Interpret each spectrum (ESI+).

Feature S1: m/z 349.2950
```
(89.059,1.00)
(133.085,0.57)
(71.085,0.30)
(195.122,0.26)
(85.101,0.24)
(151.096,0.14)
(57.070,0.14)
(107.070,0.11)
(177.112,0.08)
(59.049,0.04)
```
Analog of 3,6,9,12-Tetraoxatetracosan-1-ol (CCCCCCCCCCCCOCCOCCOCCOCCO); mass difference -14.0157, -CH2. Formula C19H40O5, [M+H]+. Reads as one CH2 fewer (demethylated form or lower homolog). Treat the relationship as a lead only. Retention 9.8 min.
Peak formulas, by exact mass: 195.122 = C8H19O5+ loss of C11H22; 151.096 = C6H15O4+ loss of C13H26O; 107.070 = C4H11O3+; 85.101 = C6H13+; 71.085 = C5H11+; 59.049 = C3H7O+; 57.070 = C4H9+

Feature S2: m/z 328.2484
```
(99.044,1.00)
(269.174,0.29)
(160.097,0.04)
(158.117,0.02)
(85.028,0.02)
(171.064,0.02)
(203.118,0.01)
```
Ion formula C18H34NO4+; adduct and structure open. Retention 8.2 min.
Peak formulas, by exact mass: 269.174 = C15H25O4+ loss of C3H9N; 99.044 = C5H7O2+

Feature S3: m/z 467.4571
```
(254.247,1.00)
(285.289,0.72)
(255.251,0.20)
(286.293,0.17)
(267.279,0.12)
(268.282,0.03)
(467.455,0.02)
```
Likely formula C29H58N2O2 ([M+H]+, ion C29H59N2O2+). Likely class: Fatty Acyls. Retention 11.9 min.
Chance of each structure for C29H58N2O2 [M+H]+: CCCCCCCCCCCC(=O)N(C)CCCN(C)C(=O)CCCCCCCCCCC (in silico): 21%; none of these: 79%
Peak formulas, by exact mass: 467.455 = C29H59N2O2+ (precursor); 285.289 = C17H37N2O+ loss of C12H22O; 267.279 = C17H35N2+; 254.247 = C16H32NO+

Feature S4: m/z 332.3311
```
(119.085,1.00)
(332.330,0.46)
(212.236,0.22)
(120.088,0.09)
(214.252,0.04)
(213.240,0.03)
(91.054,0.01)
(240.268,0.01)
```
Ion formula C23H42N+; adduct and structure open. Likely class: Benzene and substituted derivatives. Retention 9.3 min.
Peak formulas, by exact mass: 332.330 = C23H42N+ (precursor); 212.236 = C14H30N+ loss of C9H12; 119.085 = C9H11+

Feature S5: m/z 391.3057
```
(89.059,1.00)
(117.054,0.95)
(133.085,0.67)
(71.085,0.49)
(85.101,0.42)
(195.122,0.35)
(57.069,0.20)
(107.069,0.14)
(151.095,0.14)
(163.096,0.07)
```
Likely formula C21H42O6 ([M+H]+, ion C21H43O6+). Retention 10.6 min.
Chance of each structure for C21H42O6 [M+H]+: methyl 2-[2-[2-(2-dodecoxyethoxy)ethoxy]ethoxy]acetate, CCCCCCCCCCCCOCCOCCOCCOCC(=O)OC: 30%; 2-[2-[2-(2-dodecoxyethoxy)ethoxy]ethoxy]ethyl formate, CCCCCCCCCCCCOCCOCCOCCOCCOC=O: 3%; none of these: 67%
Peak formulas, by exact mass: 195.122 = C8H19O5+ loss of C13H24O; 163.096 = C7H15O4+; 151.095 = C6H15O4+; 117.054 = C5H9O3+; 107.069 = C4H11O3+; 85.101 = C6H13+; 71.085 = C5H11+; 57.069 = C4H9+

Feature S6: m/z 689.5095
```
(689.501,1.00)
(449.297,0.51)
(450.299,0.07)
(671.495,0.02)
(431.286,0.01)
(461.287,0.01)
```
Likely formula C38H70N2O7 ([M+Na]+, ion C38H70N2NaO7+). Likely class: Carboxylic acids and derivatives. Retention 12.7 min.
Chance of each structure for C38H70N2O7 [M+Na]+: COC(=O)C(CO)NC(=O)CNC(=O)CC(CCCCCCCCCCCC(C)C)OC(=O)CCC=CCCCCCCCC(C)C: 30%; CCCCCC=CCCCCCCCC(=O)OC(CCCCCCCCC)CCCCCCCC(=O)NCC(=O)NC(CO)C(=O)O: 12%; CC(C)CCCCCCCC=CCCC(=O)OC(CCCCCCCCCCCC(C)C)CC(=O)NCCC(=O)NC(CO)C(=O)O (in silico): 4%; none of these: 54%
Peak formulas, by exact mass: 689.501 = C38H70N2NaO7+ (precursor); 449.297 = C23H42N2NaO5+

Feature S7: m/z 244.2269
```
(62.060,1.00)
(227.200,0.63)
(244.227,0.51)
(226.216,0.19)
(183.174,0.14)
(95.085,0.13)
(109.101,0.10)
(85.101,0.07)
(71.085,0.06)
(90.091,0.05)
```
[M+H]+ of NAE 12:0, C14H29NO2 (rule-based lipid annotation). Retention 8.8 min.
Peak formulas, by exact mass: 244.227 = C14H30NO2+ (precursor); 227.200 = C14H27O2+ loss of NH3; 226.216 = C14H28NO+ loss of H2O; 183.174 = C12H23O+ loss of C2H7NO; 109.101 = C8H13+ loss of C6H17NO2; 95.085 = C7H11+ loss of C7H19NO2; 90.091 = C4H12NO+ loss of C10H18O; 85.101 = C6H13+ loss of C8H17NO2; 71.085 = C5H11+ loss of C9H19NO2; 62.060 = C2H8NO+ loss of C12H22O

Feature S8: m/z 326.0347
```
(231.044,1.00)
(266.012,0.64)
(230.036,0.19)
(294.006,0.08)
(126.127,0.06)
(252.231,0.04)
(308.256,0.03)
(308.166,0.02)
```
Likely formula C15H13Cl2NO3 ([M+H]+, ion C15H14Cl2NO3+). Likely class: Benzene and substituted derivatives. Retention 8.5 min.
Chance of each structure for C15H13Cl2NO3 [M+H]+: COC(=O)Cc1ccccc1Nc1c(Cl)cc(O)cc1Cl (in silico): 8%; methyl 2-[2-(2,6-dichloroanilino)-5-hydroxyphenyl]acetate, COC(=O)Cc1cc(O)ccc1Nc1c(Cl)cccc1Cl (in silico): 4%; COC(=O)Cc1ccccc1Nc1c(Cl)ccc(O)c1Cl (in silico): 4%; none of these: 84%
Peak formulas, by exact mass: 294.006 = C14H10Cl2NO2+ loss of CH4O; 266.012 = C13H10Cl2NO+ loss of C2H4O2; 231.044 = C13H10ClNO+•; 230.036 = C13H9ClNO+ loss of C2H5ClO2

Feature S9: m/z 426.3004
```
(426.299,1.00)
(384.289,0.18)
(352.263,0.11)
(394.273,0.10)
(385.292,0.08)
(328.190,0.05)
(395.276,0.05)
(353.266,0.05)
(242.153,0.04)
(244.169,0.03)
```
Likely formula C27H39NO3 ([M+H]+, ion C27H40NO3+). Retention 11.2 min.
Peak formulas, by exact mass: 426.299 = C27H40NO3+ (precursor); 394.273 = C26H36NO2+ loss of CH4O; 384.289 = C25H38NO2+ loss of C2H2O; 352.263 = C24H34NO+ loss of C3H6O2; 328.190 = C20H26NO3+ loss of C7H14; 244.169 = C16H22NO+ loss of C11H18O2; 242.153 = C16H20NO+ loss of C11H20O2

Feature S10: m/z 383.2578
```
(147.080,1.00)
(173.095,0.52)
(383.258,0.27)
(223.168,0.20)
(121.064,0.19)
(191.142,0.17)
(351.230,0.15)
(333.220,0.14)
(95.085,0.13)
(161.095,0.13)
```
Ion formula C25H35O3+; adduct and structure open. Likely class: Steroids and steroid derivatives. Retention 9.1 min.
Peak formulas, by exact mass: 383.258 = C25H35O3+ (precursor); 351.230 = C24H31O2+ loss of CH4O; 333.220 = C24H29O+ loss of CH6O2; 223.168 = C14H23O2+ loss of C11H12O; 191.142 = C13H19O+ loss of C12H16O2; 173.095 = C12H13O+; 161.095 = C11H13O+; 147.080 = C10H11O+; 121.064 = C8H9O+; 95.085 = C7H11+

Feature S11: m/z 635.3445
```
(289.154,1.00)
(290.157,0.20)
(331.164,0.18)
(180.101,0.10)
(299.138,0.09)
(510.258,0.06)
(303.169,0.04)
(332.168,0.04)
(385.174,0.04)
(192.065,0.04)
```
Likely formula C35H46N4O7 ([M+H]+, ion C35H47N4O7+). Likely class: Tetrapyrroles and derivatives. Retention 8.3 min.
Peak formulas, by exact mass: 510.258 = C28H36N3O6+ loss of C7H11NO; 331.164 = C18H23N2O4+; 303.169 = C17H23N2O3+; 299.138 = C17H19N2O3+; 289.154 = C16H21N2O3+; 180.101 = C10H14NO2+

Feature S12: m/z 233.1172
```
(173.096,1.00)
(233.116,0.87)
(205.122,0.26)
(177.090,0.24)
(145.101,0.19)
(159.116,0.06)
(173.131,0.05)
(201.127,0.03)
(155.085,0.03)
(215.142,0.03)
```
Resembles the [M+H-H2O]+ spectrum of Ibuprofen carboxy acid (CC(Cc1ccc(C(C)C(=O)O)cc1)C(=O)O, m/z 219.1016); the precursor differs by +CH2. That gives C14H17O3+. Most simply one more CH2 (methylated form or homolog), position undetermined. The formula is firmer than the structure. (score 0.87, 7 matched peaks). Retention 8.6 min.
Peak formulas, by exact mass: 233.116 = C14H17O3+ (precursor); 205.122 = C13H17O2+ loss of CO; 177.090 = C11H13O2+ loss of C3H4O; 173.096 = C12H13O+ loss of C2H4O2; 159.116 = C12H15+ loss of C2H2O3; 155.085 = C12H11+ loss of C2H6O3; 145.101 = C11H13+ loss of C3H4O3

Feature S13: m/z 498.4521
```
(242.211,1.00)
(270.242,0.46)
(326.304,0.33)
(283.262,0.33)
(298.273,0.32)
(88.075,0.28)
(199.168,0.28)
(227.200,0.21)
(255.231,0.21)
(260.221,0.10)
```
Ion formula C30H60NO4+; adduct and structure open. Retention 12.3 min.
Peak formulas, by exact mass: 326.304 = C20H40NO2+ loss of C10H20O2; 298.273 = C18H36NO2+; 283.262 = C18H35O2+; 270.242 = C16H32NO2+; 260.221 = C14H30NO3+; 255.231 = C16H31O2+; 242.211 = C14H28NO2+; 227.200 = C14H27O2+; 199.168 = C12H23O2+; 88.075 = C4H10NO+

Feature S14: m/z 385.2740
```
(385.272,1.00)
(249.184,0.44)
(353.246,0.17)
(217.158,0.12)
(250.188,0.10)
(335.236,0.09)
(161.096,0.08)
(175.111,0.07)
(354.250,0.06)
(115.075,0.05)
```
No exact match. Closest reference: a known compound, CC(CCC(=O)O)C1CCC2C3=CC=C4CC(=O)CCC4(C)C3CCC21C ([M+H]+ 371.2581), shifted by +14.0157 (+CH2). Formula C25H36O3, [M+H]+. Most simply one more CH2 (methylated form or homolog), position undetermined. Treat the relationship as a lead only. Retention 10.4 min.
Peak formulas, by exact mass: 385.272 = C25H37O3+ (precursor); 353.246 = C24H33O2+ loss of CH4O; 335.236 = C24H31O+ loss of CH6O2; 249.184 = C16H25O2+ loss of C9H12O; 217.158 = C15H21O+ loss of C10H16O2; 175.111 = C12H15O+; 161.096 = C11H13O+

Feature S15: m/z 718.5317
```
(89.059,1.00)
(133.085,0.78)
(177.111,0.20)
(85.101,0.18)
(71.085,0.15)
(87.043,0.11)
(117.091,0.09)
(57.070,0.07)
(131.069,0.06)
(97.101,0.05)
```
Likely formula C35H72O13 ([M+NH4]+, ion C35H76NO13+). Likely class: Organooxygen compounds. Retention 9.7 min.
Chance of each structure for C35H72O13 [M+NH4]+: CCCCCCCCCCCOCCOCCOCCOCCOCCOCCOCCOCCOCCOCCOCCOCCO: 48%; none of these: 52%
Peak formulas, by exact mass: 177.111 = C8H17O4+; 133.085 = C6H13O3+; 131.069 = C6H11O3+; 117.091 = C6H13O2+; 97.101 = C7H13+; 89.059 = C4H9O2+; 87.043 = C4H7O2+; 85.101 = C6H13+; 71.085 = C5H11+; 57.070 = C4H9+

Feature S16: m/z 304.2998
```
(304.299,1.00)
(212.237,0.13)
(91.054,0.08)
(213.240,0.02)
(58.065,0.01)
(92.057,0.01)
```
Ion formula C21H38N+; adduct and structure open. Likely class: Benzene and substituted derivatives. Retention 9.1 min.
Peak formulas, by exact mass: 304.299 = C21H38N+ (precursor); 212.237 = C14H30N+ loss of C7H8; 91.054 = C7H7+; 58.065 = C3H8N+

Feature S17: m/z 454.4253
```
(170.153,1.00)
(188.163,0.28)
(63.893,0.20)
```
Ion formula C28H56NO3+; adduct and structure open. Likely class: Fatty Acyls. Retention 12.5 min.
Peak formulas, by exact mass: 188.163 = C10H22NO2+; 170.153 = C10H20NO+

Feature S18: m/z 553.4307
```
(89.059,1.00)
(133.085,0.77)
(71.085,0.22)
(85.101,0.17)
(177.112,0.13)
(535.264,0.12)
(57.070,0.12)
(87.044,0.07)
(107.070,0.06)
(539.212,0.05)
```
Likely formula C29H60O9 ([M+H]+, ion C29H61O9+). Likely class: Organooxygen compounds. Retention 10.4 min.
Chance of each structure for C29H60O9 [M+H]+: CCCCCCCCCCCCCOCCOCCOCCOCCOCCOCCOCCOCCO: 27%; CCCCCCC(C)CCCCCOCCOCCOCCOCCOCCOCCOCCOCCO (in silico): 3%; none of these: 70%
Peak formulas, by exact mass: 177.112 = C8H17O4+; 133.085 = C6H13O3+; 107.070 = C4H11O3+; 89.059 = C4H9O2+; 87.044 = C4H7O2+; 85.101 = C6H13+; 71.085 = C5H11+; 57.070 = C4H9+

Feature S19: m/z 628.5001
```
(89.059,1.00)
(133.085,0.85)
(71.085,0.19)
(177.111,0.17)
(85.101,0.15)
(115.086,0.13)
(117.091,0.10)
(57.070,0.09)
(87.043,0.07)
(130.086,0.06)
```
Ion formula C32H70NO10+; adduct and structure open. Likely class: Organooxygen compounds. Retention 10.7 min.
Peak formulas, by exact mass: 177.111 = C8H17O4+; 133.085 = C6H13O3+; 117.091 = C6H13O2+; 89.059 = C4H9O2+; 87.043 = C4H7O2+; 85.101 = C6H13+; 71.085 = C5H11+; 57.070 = C4H9+

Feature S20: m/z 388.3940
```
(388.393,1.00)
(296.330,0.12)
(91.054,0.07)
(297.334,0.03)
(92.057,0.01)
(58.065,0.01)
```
N-Benzyldimethylstearyl ammonium, CCCCCCCCCCCCCCCCCC[N+](C)(C)Cc1ccccc1 or a close isomer (C27H50N, [M]+). Retention 10.0 min.
Chance of each structure for C27H50N [M]+: N-Benzyldimethylstearyl ammonium, CCCCCCCCCCCCCCCCCC[N+](C)(C)Cc1ccccc1: 96%; none of these: 4%
Peak formulas, by exact mass: 388.393 = C27H50N+ (precursor); 296.330 = C20H42N+ loss of C7H8; 91.054 = C7H7+; 58.065 = C3H8N+

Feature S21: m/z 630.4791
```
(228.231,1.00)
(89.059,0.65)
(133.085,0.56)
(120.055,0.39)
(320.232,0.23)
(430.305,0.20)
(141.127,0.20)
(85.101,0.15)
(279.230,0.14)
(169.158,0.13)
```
Ion formula C31H68NO11+; adduct and structure open. Likely class: Organooxygen compounds. Retention 9.8 min.
Peak formulas, by exact mass: 320.232 = C20H32O3+•; 279.230 = C18H31O2+; 228.231 = C14H30NO+; 169.158 = C11H21O+; 141.127 = C9H17O+; 133.085 = C6H13O3+; 89.059 = C4H9O2+; 85.101 = C6H13+

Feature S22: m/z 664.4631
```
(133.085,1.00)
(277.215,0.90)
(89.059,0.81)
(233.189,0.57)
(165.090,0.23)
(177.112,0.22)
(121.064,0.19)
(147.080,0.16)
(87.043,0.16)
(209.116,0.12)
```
Likely formula C34H62O11 ([M+NH4]+, ion C34H66NO11+). Retention 9.5 min.
Chance of each structure for C34H62O11 [M+NH4]+: Oxtoxynol-10, CC(C)(C)CC(C)(C)c1ccc(OCCOCCOCCOCCOCCOCCOCCOCCOCCOCCO)cc1: 48%; CCCCCCCCc1ccc(OCCOCCOCCOCCOCCOCCOCCOCCOCCOCCO)cc1: 10%; none of these: 42%
Peak formulas, by exact mass: 277.215 = C18H29O2+; 233.189 = C16H25O+; 209.116 = C12H17O3+; 177.112 = C8H17O4+; 165.090 = C10H13O2+; 147.080 = C10H11O+; 133.085 = C6H13O3+; 121.064 = C8H9O+; 89.059 = C4H9O2+; 87.043 = C4H7O2+

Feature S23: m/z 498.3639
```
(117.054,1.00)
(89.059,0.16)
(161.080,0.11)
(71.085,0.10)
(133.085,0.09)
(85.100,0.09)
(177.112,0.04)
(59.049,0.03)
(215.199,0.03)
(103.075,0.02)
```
Likely formula C24H48O9 ([M+NH4]+, ion C24H52NO9+). Likely class: Carboxylic acids and derivatives. Retention 9.6 min.
Chance of each structure for C24H48O9 [M+NH4]+: CCCCCCCCCOCCOCCOCCOCCOCCOCCOCC(=O)OC (in silico): 22%; none of these: 78%
Peak formulas, by exact mass: 161.080 = C7H13O4+; 133.085 = C6H13O3+; 117.054 = C5H9O3+; 89.059 = C4H9O2+; 85.100 = C6H13+; 71.085 = C5H11+

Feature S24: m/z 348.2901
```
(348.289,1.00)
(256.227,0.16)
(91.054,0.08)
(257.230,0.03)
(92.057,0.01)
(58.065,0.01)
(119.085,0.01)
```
Likely formula C22H38NO2 ([M]+, ion C22H38NO2+). Likely class: Benzene and substituted derivatives. Retention 8.4 min.
Chance of each structure for C22H38NO2 [M]+: C[N+](C)(CCCCCCCCCCCCC(=O)O)Cc1ccccc1 (in silico): 16%; Benzyl-(1-methoxycarbonyl-undecyl)-dimethyl-ammonium, CCCCCCCCCCC(C(=O)OC)[N+](C)(C)Cc1ccccc1: 7%; none of these: 77%
Peak formulas, by exact mass: 348.289 = C22H38NO2+ (precursor); 256.227 = C15H30NO2+ loss of C7H8; 91.054 = C7H7+; 58.065 = C3H8N+

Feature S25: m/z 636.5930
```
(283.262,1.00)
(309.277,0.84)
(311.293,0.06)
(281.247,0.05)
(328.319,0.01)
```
Ion formula probably C40H78NO4+. Retention 11.4 min.
Peak formulas, by exact mass: 311.293 = C20H39O2+; 309.277 = C20H37O2+; 283.262 = C18H35O2+; 281.247 = C18H33O2+

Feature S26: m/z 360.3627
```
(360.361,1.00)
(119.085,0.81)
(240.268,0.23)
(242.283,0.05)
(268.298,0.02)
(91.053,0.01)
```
Ion formula C25H46N+; adduct and structure open. Likely class: Benzene and substituted derivatives. Retention 9.6 min.
Peak formulas, by exact mass: 360.361 = C25H46N+ (precursor); 242.283 = C16H36N+ loss of C9H10; 240.268 = C16H34N+ loss of C9H12; 119.085 = C9H11+

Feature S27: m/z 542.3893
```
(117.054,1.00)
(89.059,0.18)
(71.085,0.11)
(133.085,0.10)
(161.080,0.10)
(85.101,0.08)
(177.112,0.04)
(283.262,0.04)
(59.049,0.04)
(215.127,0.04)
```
Likely formula C26H52O10 ([M+NH4]+, ion C26H56NO10+). Likely class: Carboxylic acids and derivatives. Retention 9.6 min.
Chance of each structure for C26H52O10 [M+NH4]+: CCCCCCCCCOCCOCCOCCOCCOCCOCCOCCOCC(=O)OC (in silico): 22%; none of these: 78%
Peak formulas, by exact mass: 283.262 = C18H35O2+; 177.112 = C8H17O4+; 161.080 = C7H13O4+; 133.085 = C6H13O3+; 117.054 = C5H9O3+; 89.059 = C4H9O2+; 85.101 = C6H13+; 71.085 = C5H11+

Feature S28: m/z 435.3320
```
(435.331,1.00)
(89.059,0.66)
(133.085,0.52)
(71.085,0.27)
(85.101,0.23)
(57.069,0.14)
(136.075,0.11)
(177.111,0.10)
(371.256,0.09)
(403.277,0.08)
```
Likely formula C23H46O7 ([M+H]+, ion C23H47O7+). Retention 10.5 min.
Peak formulas, by exact mass: 435.331 = C23H47O7+ (precursor); 177.111 = C8H17O4+; 133.085 = C6H13O3+; 89.059 = C4H9O2+; 85.101 = C6H13+; 71.085 = C5H11+; 57.069 = C4H9+

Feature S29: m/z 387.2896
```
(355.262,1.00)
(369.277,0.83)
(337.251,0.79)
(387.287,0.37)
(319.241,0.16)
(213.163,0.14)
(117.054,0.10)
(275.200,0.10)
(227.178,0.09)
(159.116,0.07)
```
Level 3: related to the [M+H-H2O]+ ion of 12-Ketolithocholic acid, CC(CCC(=O)O)C1CCC2C3CCC4CC(O)CCC4(C)C3CC(=O)C12C, with +CH2 (+14.0157 Da). That gives C25H39O3+. The scaffold is a hypothesis. Retention 12.0 min.
Peak formulas, by exact mass: 387.287 = C25H39O3+ (precursor); 369.277 = C25H37O2+ loss of H2O; 355.262 = C24H35O2+ loss of CH4O; 337.251 = C24H33O+ loss of CH6O2; 319.241 = C24H31+ loss of CH8O3; 275.200 = C18H27O2+ loss of C7H12O; 227.178 = C17H23+ loss of C8H16O3; 213.163 = C16H21+ loss of C9H18O3; 159.116 = C12H15+

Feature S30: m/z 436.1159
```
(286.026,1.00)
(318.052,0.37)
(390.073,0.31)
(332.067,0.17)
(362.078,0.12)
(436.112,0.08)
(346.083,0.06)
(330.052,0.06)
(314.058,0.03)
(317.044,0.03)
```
Likely formula C21H22ClNO7 ([M+H]+, ion C21H23ClNO7+). Likely class: Benzene and substituted derivatives. Retention 8.4 min.
Chance of each structure for C21H22ClNO7 [M+H]+: CCOC(=O)c1c(COCC(=O)OC)nc(C)c(C(=O)OC)c1-c1ccccc1Cl (in silico): 19%; CCOC(=O)c1c(C)nc(COCC(=O)O)c(C(=O)OCC)c1-c1ccccc1Cl (in silico): 3%; none of these: 78%
Peak formulas, by exact mass: 436.112 = C21H23ClNO7+ (precursor); 390.073 = C19H17ClNO6+ loss of C2H6O; 362.078 = C18H17ClNO5+ loss of C3H6O2; 346.083 = C18H17ClNO4+ loss of C3H6O3; 332.067 = C17H15ClNO4+ loss of C4H8O3; 330.052 = C17H13ClNO4+ loss of C4H10O3; 318.052 = C16H13ClNO4+ loss of C5H10O3; 286.026 = C15H9ClNO3+ loss of C6H14O4

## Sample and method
Source given for the study: environmental samples
Instrument: LTQ Orbitrap Elite
Material: seawater or river water
Setting: river water (Tijuana River)
Extract: PPL solid-phase extraction
Site: Tijuana River
Method: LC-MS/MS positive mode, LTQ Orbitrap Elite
Latitude and longitude as deposited: 32.55 N, 117.08 W
Study: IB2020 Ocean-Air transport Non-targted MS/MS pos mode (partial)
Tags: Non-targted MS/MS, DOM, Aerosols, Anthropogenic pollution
